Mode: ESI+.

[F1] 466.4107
strong (>30%): 89.0599 133.0861 239.1491 [C10H23O6+]
medium (5-30%): 57.0706 [C4H9+] 71.0860 [C5H11+] 85.1015 [C6H13+] 177.1128 240.1514 425.2155 449.2329
weak (<5%): 73.0286 [C3H5O2+] 151.0964 [C6H15O4+] 448.2354 449.3815 [C25H53O6+ (NH3 lost)]
Annotation: Likely formula C25H52O6 ([M+NH4]+, ion C25H56NO6+). Observed at 8.1 min.
Ranked candidates for C25H52O6 [M+NH4]+: CCCCCCCCCCCCCCCOCCOCCOCCOCCOCCO 0.52; other 0.48

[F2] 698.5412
strong (>30%): 311.2940 [C20H39O2+]
medium (5-30%): 89.0598 [C4H9O2+] 133.0859 [C6H13O3+] 312.2968
Annotation: Likely formula C36H72O11 ([M+NH4]+, ion C36H76NO11+). Observed at 8.6 min.
Ranked candidates for C36H72O11 [M+NH4]+: CCCCCCCCCCCCCCCCCC(=O)OCCOCCOCCOCCOCCOCCOCCOCCOCCO 0.30; other 0.70

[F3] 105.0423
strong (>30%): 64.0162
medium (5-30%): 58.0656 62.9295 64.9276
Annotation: Unassigned. Observed at 8.9 min.

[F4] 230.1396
strong (>30%): 230.1402 [precursor]
medium (5-30%): 148.0867 [C8H10N3+ (C4H6N2 lost)] 189.1139 [C10H13N4+ (C2H3N lost)]
weak (<5%): 108.9768 124.0869 [C6H10N3+ (C6H6N2 lost)] 143.9039 149.0711 184.8893 211.1267
Annotation: Ion formula C12H16N5+; adduct and structure open. Observed at 9.4 min.

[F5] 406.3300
strong (>30%): 360.3242 [C22H43NNaO+ (CH2O2 lost)] 406.3296 [precursor]
medium (5-30%): 361.3267
Annotation: Likely formula C23H45NO3 ([M+Na]+, ion C23H45NNaO3+). Another ion of the same compound would help confirm this. Observed at 8.3 min.

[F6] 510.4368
strong (>30%): 89.0598 133.0861
medium (5-30%): 57.0703 [C4H9+] 71.0858 [C5H11+] 85.1013 [C6H13+] 177.1123 283.1743 [C12H27O7+] 493.4149
Annotation: Likely formula C27H56O7 ([M+NH4]+, ion C27H60NO7+). Observed at 8.2 min.
Ranked candidates for C27H56O7 [M+NH4]+: CCCCCCCCCCCCCCCOCCOCCOCCOCCOCCOCCO 0.50; other 0.50

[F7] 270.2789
strong (>30%): 270.2791 [precursor]
medium (5-30%): 57.0704 [C4H9+] 71.0858 [C5H11+ (C12H25NO lost)] 158.1545 [C9H20NO+ (C8H16 lost)]
weak (<5%): 52.9596 69.0703 [C5H9+] 85.1010 [C6H13+ (C11H23NO lost)] 89.0444 135.0023 173.8443
Annotation: Likely formula C17H35NO ([M+H]+, ion C17H36NO+). Observed at 8.2 min.
Ranked candidates for C17H35NO [M+H]+: N,N-bis(2-ethylhexyl)formamide, CCCCC(CC)CN(C=O)CC(CC)CCCC 0.14; N,N-dioctylformamide, CCCCCCCCN(C=O)CCCCCCCC 0.06; N-octylnonanamide, CCCCCCCCNC(=O)CCCCCCCC 0.04; other 0.76

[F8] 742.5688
strong (>30%): 311.2939 [C20H39O2+]
medium (5-30%): 89.0599 [C4H9O2+] 133.0857 [C6H13O3+] 312.2968
Annotation: Likely formula C38H76O12 ([M+NH4]+, ion C38H80NO12+). Observed at 8.6 min.
Ranked candidates for C38H76O12 [M+NH4]+: CCCCCCCCCCCCCCCCCC(=O)OCCOCCOCCOCCOCCOCCOCCOCCOCCOCCO 0.30; other 0.70

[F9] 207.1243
strong (>30%): 80.9481 124.0871 [C6H10N3+ (C4H5NO lost)] 148.0868 [C8H10N3+ (C2H5NO lost)] 165.1137 [C8H13N4+ (C2H2O lost)] 166.0972 [C8H12N3O+ (C2H3N lost)] 207.1239 [precursor]
medium (5-30%): 83.0605 [C4H7N2+ (C6H8N2O lost)] 84.9599 143.9970 149.0592 150.0661 [C7H8N3O+ (C3H7N lost)] 190.0972 [C10H12N3O+ (NH3 lost)]
weak (<5%): 115.9638
Annotation: Ion formula C10H15N4O+; adduct and structure open. Observed at 9.4 min.

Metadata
Acquired on: Q Exactive
Study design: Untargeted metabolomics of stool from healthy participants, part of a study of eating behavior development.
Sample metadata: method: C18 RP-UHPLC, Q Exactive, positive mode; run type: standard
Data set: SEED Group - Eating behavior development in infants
